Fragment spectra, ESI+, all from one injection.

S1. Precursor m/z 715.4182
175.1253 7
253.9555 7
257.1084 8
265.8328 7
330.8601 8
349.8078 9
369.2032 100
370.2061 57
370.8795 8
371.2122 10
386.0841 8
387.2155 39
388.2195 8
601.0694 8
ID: The ion is C42H60NaO8+. Elutes at 4.3 min.

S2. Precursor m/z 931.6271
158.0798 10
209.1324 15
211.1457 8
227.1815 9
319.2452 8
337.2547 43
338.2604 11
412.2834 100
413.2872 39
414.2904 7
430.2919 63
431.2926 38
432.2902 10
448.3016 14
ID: The ion is C52H87N2O12+. Elutes at 4.4 min.
Peak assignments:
- 158.0798 = C7H12NO3+
- 209.1324 = C16H17+
- 227.1815 = C17H23+
- 319.2452 = C17H35O5+
- 412.2834 = C26H38NO3+
- 430.2919 = C26H40NO4+
Ranked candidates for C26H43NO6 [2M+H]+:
- glycocholic acid, CC(CCC(=O)NCC(=O)O)C1CCC2C3C(O)CC4CC(O)CCC4(C)C3CC(O)C12C 0.30
- none of these 0.70

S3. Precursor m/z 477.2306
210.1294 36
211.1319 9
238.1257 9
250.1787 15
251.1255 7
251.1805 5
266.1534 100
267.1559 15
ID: Loperamide, CN(C)C(=O)C(CCN1CCC(O)(c2ccc(Cl)cc2)CC1)(c1ccccc1)c1ccccc1; C29H33ClN2O2, [M+H]+. No standard was run. Elutes at 4.6 min.
Peak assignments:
- 210.1294 = C15H16N+
- 250.1787 = C15H24NO2+
- 266.1534 = C18H20NO+
Ranked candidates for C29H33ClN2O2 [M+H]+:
- Loperamide, CN(C)C(=O)C(CCN1CCC(O)(c2ccc(Cl)cc2)CC1)(c1ccccc1)c1ccccc1 0.94
- none of these 0.06

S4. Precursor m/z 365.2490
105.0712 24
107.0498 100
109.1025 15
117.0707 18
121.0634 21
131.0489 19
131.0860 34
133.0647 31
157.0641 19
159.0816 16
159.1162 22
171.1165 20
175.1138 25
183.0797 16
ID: Quinestrol, C#CC1(O)CCC2C3CCc4cc(OC5CCCC5)ccc4C3CCC21C; C25H32O2, [M+H]+. No standard was run. Elutes at 6.8 min.
Peak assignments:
- 105.0712 = C8H9+
- 107.0498 = C7H7O+
- 109.1025 = C8H13+
- 117.0707 = C9H9+
- 121.0634 = C8H9O+
- 131.0489 = C9H7O+
- 131.0860 = C10H11+
- 133.0647 = C9H9O+
- 157.0641 = C11H9O+
- 159.0816 = C11H11O+
- 159.1162 = C12H15+
- 171.1165 = C13H15+ (C12H18O2 lost)
- 183.0797 = C13H11O+ (C12H22O lost)
Ranked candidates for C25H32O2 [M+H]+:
- Quinestrol, C#CC1(O)CCC2C3CCc4cc(OC5CCCC5)ccc4C3CCC21C 1.00
- none of these 0.00

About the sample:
Acquired on: maXis
Preparation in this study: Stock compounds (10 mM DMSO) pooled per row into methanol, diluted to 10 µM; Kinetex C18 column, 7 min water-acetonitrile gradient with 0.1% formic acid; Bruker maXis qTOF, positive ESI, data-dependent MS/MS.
Extract: methanol
Dose: 10 µM
Run type: standard
Data set: NIH Pharmacologically Active Library
